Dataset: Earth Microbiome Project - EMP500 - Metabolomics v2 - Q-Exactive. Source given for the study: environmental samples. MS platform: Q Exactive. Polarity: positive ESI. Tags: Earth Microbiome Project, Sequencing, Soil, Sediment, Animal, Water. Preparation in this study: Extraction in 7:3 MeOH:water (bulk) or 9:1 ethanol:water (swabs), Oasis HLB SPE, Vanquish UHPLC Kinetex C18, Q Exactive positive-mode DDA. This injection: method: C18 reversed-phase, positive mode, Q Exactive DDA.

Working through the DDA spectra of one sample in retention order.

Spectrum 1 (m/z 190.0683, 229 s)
(175.045 100) "C10H9NS+•"
(190.068 83) "C11H12NS+ (precursor)"
(143.073 20) "C10H9N+•"
(157.089 4)
(174.037 4)
(146.096 3)
(156.081 3)
(144.080 3)
Identity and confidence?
Composition C11H12NS+; not identified further.

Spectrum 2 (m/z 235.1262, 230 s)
(190.068 100) "C11H12NS+ (loss of C2H7N)"
(175.045 39) "C10H9NS+•"
(86.096 33) "C5H12N+ (loss of C8H7NS)"
(58.066 29) "C3H8N+ (loss of C10H11NS)"
(122.096 12) "C8H12N+ (loss of C5H7NS)"
(235.127 7) "C13H19N2S+ (precursor)"
(105.070 7) "C8H9+ (loss of C5H10N2S)"
(143.073 4)
What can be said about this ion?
Likely formula C13H18N2S ([M+H]+, ion C13H19N2S+). Class: Indoles and derivatives.
Candidates for C13H18N2S [M+H]+, with the chance of each: 5-MeS-DMT, CSc1ccc2[nH]cc(CCN(C)C)c2c1: 0.26; CSc1[nH]c2ccccc2c1CCN(C)C (in silico): 0.07; N,N-dimethyl-2-(4-methylsulfanyl-1H-indol-3-yl)ethanamine, CSc1cccc2[nH]cc(CCN(C)C)c12: 0.05; something else: 0.62

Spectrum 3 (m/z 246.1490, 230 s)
(246.149 100) "C15H20NO2+ (precursor)"
(202.159 84) "C14H20N+ (loss of CO2)"
(172.112 62) "C12H14N+ (loss of C3H6O2)"
(200.143 42) "C14H18N+ (loss of CH2O2)"
(174.128 40) "C12H16N+ (loss of C3H4O2)"
(140.071 25) "C7H10NO2+ (loss of C8H10)"
(228.138 24) "C15H18NO+ (loss of H2O)"
(157.101 17) "C12H13+ (loss of C3H7NO2)"
(160.112 17) "C11H14N+ (loss of C4H6O2)"
(119.086 16) "C9H11+ (loss of C6H9NO2)"
(210.128 15) "C15H16N+ (loss of 2 H2O)"
(171.104 15) "C12H13N+•"
(183.117 15) "C14H15+ (loss of CH5NO2)"
(94.065 14) "C6H8N+ (loss of C9H12O2)"
Annotation?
Composition C15H20NO2+; not identified further.

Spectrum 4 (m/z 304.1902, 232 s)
(150.091 100) "C9H12NO+ (loss of C9H14O2)"
(304.191 56) "C18H26NO3+ (precursor)"
(122.096 52) "C8H12N+ (loss of C10H14O3)"
(105.070 46) "C8H9+ (loss of C10H17NO3)"
(67.055 40) "C5H7+"
(286.180 33) "C18H24NO2+ (loss of H2O)"
(258.185 29) "C17H24NO+ (loss of CH2O2)"
(95.086 28) "C7H11+"
(194.081 22) "C10H12NO3+ (loss of C8H14)"
(166.086 22) "C9H12NO2+ (loss of C9H14O)"
(120.081 21) "C8H10N+ (loss of C10H16O3)"
(148.076 19) "C9H10NO+ (loss of C9H16O2)"
(119.086 17) "C9H11+ (loss of C9H15NO3)"
(149.084 17) "C9H11NO+•"
Best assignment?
Ion formula probably C18H26NO3+.

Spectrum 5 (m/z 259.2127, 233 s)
(168.138 100) "C10H18NO+ (loss of C2H9N3O)"
(114.066 88) "C4H8N3O+ (loss of C8H19NO)"
(60.056 67)
(259.213 66) "C12H27N4O2+ (precursor)"
(210.160 37) "C11H20N3O+ (loss of CH7NO)"
(200.165 27) "C11H22NO2+ (loss of CH5N3)"
(114.128 26) "C7H16N+ (loss of C5H11N3O2)"
(84.044 18) "C4H6NO+ (loss of C8H21N3O)"
(191.082 8)
(97.101 8) "C7H13+ (loss of C5H14N4O2)"
(55.018 8) "C3H3O+"
(72.045 7) "C3H6NO+ (loss of C9H21N3O)"
(86.096 6) "C5H12N+ (loss of C7H15N3O2)"
(242.187 5) "C12H24N3O2+ (loss of NH3)"
Best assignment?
Likely formula C12H26N4O2 ([M+H]+, ion C12H27N4O2+).

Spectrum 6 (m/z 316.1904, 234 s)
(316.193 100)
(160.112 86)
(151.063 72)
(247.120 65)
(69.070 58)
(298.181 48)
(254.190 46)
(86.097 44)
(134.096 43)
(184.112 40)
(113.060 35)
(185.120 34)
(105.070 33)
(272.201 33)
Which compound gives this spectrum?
Unknown.

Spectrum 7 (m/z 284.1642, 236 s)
(148.112 100) "C10H14N+ (loss of C8H8O2)"
(105.070 40) "C8H9+ (loss of C10H13NO2)"
(284.164 29) "C18H22NO2+ (precursor)"
(107.049 5) "C7H7O+ (loss of C11H15NO)"
(135.080 2)
Annotation?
Likely formula C18H21NO2 ([M+H]+, ion C18H22NO2+).

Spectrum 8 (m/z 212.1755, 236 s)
(170.154 100) "C10H20NO+ (loss of CH2N2)"
(212.176 68) "C11H22N3O+ (precursor)"
(152.143 49) "C10H18N+ (loss of CH4N2O)"
(70.065 5) "C4H8N+ (loss of C7H14N2O)"
(170.105 3)
(197.128 2)
(105.070 2)
(67.055 2)
(110.096 2)
(109.101 2)
Best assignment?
Likely formula C11H21N3O ([M+H]+, ion C11H22N3O+).

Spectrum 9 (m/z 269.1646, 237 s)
(120.081 100) "C8H10N+ (loss of C9H11NO)"
(122.096 30) "C8H12N+ (loss of C9H9NO)"
(105.070 24) "C8H9+ (loss of C9H12N2O)"
(269.165 9) "C17H21N2O+ (precursor)"
Identity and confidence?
Likely formula C17H20N2O ([M+H]+, ion C17H21N2O+).
Candidates for C17H20N2O [M+H]+, with the chance of each: 2-amino-3-phenyl-N-(2-phenylethyl)propanamide, NC(Cc1ccccc1)C(=O)NCCc1ccccc1 (in silico): 0.14; something else: 0.86

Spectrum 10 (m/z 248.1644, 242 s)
(134.096 100) "C9H12N+ (loss of C6H10O2)"
(248.165 43) "C15H22NO2+ (precursor)"
(204.175 33) "C14H22N+ (loss of CO2)"
(179.094 23) "C10H13NO2+•"
(122.096 10) "C8H12N+ (loss of C7H10O2)"
(140.071 9) "C7H10NO2+ (loss of C8H12)"
(176.143 9) "C12H18N+ (loss of C3H4O2)"
(202.159 8) "C14H20N+ (loss of CH2O2)"
(106.065 5) "C7H8N+ (loss of C8H14O2)"
(230.154 5) "C15H20NO+ (loss of H2O)"
(105.070 4)
(178.086 4)
(94.065 3)
(120.081 3)
What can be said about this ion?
Likely formula C15H21NO2 ([M+H]+, ion C15H22NO2+).

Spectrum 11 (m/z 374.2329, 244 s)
(105.070 100) "C8H9+"
(140.071 69) "C7H10NO2+"
(86.097 48) "C5H12N+"
(81.070 34) "C6H9+"
(70.065 34) "C4H8N+"
(79.054 34) "C6H7+"
(93.070 33) "C7H9+"
(131.086 32) "C10H11+"
(109.065 30) "C7H9O+"
(91.054 29) "C7H7+"
(145.101 27) "C11H13+"
(67.055 27) "C5H7+"
(107.049 27) "C7H7O+"
(117.070 27) "C9H9+"
What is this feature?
Composition C22H32NO4+; not identified further.

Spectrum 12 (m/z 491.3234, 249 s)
(86.097 100) "C5H12N+"
(120.081 94) "C8H10N+"
(72.081 38) "C4H10N+"
(219.149 33) "C13H19N2O+"
(315.252 28)
(185.165 26) "C10H21N2O+"
(279.170 22) "C15H23N2O3+"
(247.144 20) "C14H19N2O2+"
(245.186 16) "C12H25N2O3+"
(213.160 16) "C11H21N2O2+"
(70.065 11) "C4H8N+"
(314.247 9) "C21H32NO+ (loss of C5H11N3O4)"
(110.071 8) "C5H8N3+"
(261.161 7) "C15H21N2O2+"
Annotation?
Likely formula C26H42N4O5 ([M+H]+, ion C26H43N4O5+). Class: Polypeptides.

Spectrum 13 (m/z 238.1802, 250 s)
(238.181 100) "C14H24NO2+ (precursor)"
(220.170 82) "C14H22NO+ (loss of H2O)"
(140.071 68) "C7H10NO2+ (loss of C7H14)"
(192.175 53) "C13H22N+ (loss of CH2O2)"
(202.159 18) "C14H20N+ (loss of 2 H2O)"
(150.091 14) "C9H12NO+ (loss of C5H12O)"
(94.065 10) "C6H8N+ (loss of C8H16O2)"
(137.083 10) "C8H11NO+•"
(122.097 10) "C8H12N+ (loss of C6H12O2)"
(96.081 9) "C6H10N+ (loss of C8H14O2)"
(138.092 7) "C8H12NO+ (loss of C6H12O)"
(105.070 6) "C8H9+ (loss of C6H15NO2)"
(136.076 6) "C8H10NO+ (loss of C6H14O)"
(67.055 5) "C5H7+ (loss of C9H17NO2)"
What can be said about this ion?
Likely formula C14H23NO2 ([M+H]+, ion C14H24NO2+).
Candidates for C14H23NO2 [M+H]+, with the chance of each: 4-oct-7-enoylazepan-2-one, C=CCCCCCC(=O)C1CCCNC(=O)C1: 0.10; something else: 0.90

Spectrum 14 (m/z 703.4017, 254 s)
(229.118 100) "C10H17N2O4+"
(70.065 97) "C4H8N+"
(263.139 96) "C14H19N2O3+"
(201.123 87) "C9H17N2O3+"
(328.187 73) "C15H26N3O5+"
(72.081 53) "C4H10N+"
(86.096 29) "C5H12N+"
(283.165 6) "C14H23N2O4+"
(441.269 5)
(376.223 4) "C20H30N3O4+"
(185.165 4) "C10H21N2O+"
(166.086 3)
(120.080 3)
(213.160 3)
What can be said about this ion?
Likely formula C35H54N6O9 ([M+H]+, ion C35H55N6O9+). Class: Polypeptides.

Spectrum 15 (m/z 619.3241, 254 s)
(70.065 100) "C4H8N+"
(302.150 96) "C16H20N3O3+"
(120.081 47) "C8H10N+"
(86.096 19) "C5H12N+"
(205.097 14) "C11H13N2O2+"
(188.070 11) "C11H10NO2+"
(217.134 4)
(449.218 3)
(171.113 3)
(137.046 3)
(125.071 2)
(184.073 2)
(72.081 2)
(110.071 2)
Best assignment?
Likely formula C33H42N6O6 ([M+H]+, ion C33H43N6O6+).

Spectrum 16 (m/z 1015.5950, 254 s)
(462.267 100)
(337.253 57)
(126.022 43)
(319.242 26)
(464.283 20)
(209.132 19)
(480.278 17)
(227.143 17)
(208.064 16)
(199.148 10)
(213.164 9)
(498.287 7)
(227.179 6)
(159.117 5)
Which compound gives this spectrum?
No confident match or formula.

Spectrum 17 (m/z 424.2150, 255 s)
(126.022 100) "C2H8NO3S+"
(299.201 34) "C20H27O2+ (loss of C2H7NO3S)"
(149.096 20) "C10H13O+"
(281.190 19) "C20H25O+ (loss of C2H9NO4S)"
(131.086 19) "C10H11+"
(105.070 18) "C8H9+"
(70.066 16)
(145.101 15) "C11H13+"
(424.218 15) "C22H34NO5S+ (precursor)"
(81.070 15) "C6H9+"
(117.070 15) "C9H9+"
(93.070 15) "C7H9+"
(95.086 14) "C7H11+"
(201.127 14) "C14H17O+"
Identity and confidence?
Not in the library, but it fragments like FA 20:5 amide of taurine offset by +13.9793 = +O -H2. That gives C22H33NO5S ([M+H]+). The link is tentative.

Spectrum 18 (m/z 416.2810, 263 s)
(126.022 100) "C2H8NO3S+"
(105.070 28) "C8H9+"
(69.070 27) "C5H9+"
(95.086 25) "C7H11+"
(81.070 22) "C6H9+"
(83.086 21) "C6H11+"
(109.101 19) "C8H13+"
(123.117 15) "C9H15+"
(416.282 12) "C22H42NO4S+ (precursor)"
(86.097 11) "C5H12N+"
(93.070 11) "C7H9+"
(107.085 10) "C8H11+"
(97.101 10) "C7H13+"
(72.081 9) "C4H10N+"
What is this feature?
Composition C22H42NO4S+; not identified further. Class: Fatty Acyls.

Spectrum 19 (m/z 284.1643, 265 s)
(284.165 100) "C18H22NO2+ (precursor)"
(170.096 57) "C12H12N+ (loss of C6H10O2)"
(69.070 48) "C5H9+"
(238.159 26) "C17H20N+ (loss of CH2O2)"
(212.143 20) "C15H18N+ (loss of C3H4O2)"
(84.081 17) "C5H10N+"
(128.070 13) "C6H10NO2+ (loss of C12H12)"
(105.070 11) "C8H9+ (loss of C10H13NO2)"
(197.132 9) "C15H17+ (loss of C3H5NO2)"
(241.122 6) "C16H17O2+ (loss of C2H5N)"
(130.086 5) "C6H12NO2+ (loss of C12H10)"
(110.071 5)
(182.095 5)
(142.065 4) "C10H8N+ (loss of C8H14O2)"
Annotation?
Composition C18H22NO2+; not identified further.

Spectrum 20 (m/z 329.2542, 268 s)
(329.254 100) "C16H33N4O3+ (precursor)"
(158.092 42) "C6H12N3O2+ (loss of C10H21NO)"
(175.119 23) "C6H15N4O2+ (loss of C10H18O)"
(70.065 21) "C4H8N+"
(116.071 17) "C5H10NO2+"
(312.228 15) "C16H30N3O3+ (loss of NH3)"
(270.206 15) "C15H28NO3+ (loss of CH5N3)"
(115.087 12) "C5H11N2O+"
(81.070 12) "C6H9+"
(112.087 11) "C5H10N3+"
(105.070 10)
(131.085 9)
(67.055 6)
(91.054 6)
Which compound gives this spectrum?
Tentative: C10:0 N-Acyl Arginine (C16H32N4O3, [M+H]+), O=C(CCCCCCCCC)NC(CCCN=C(N)N)C(=O)O, or a close isomer.
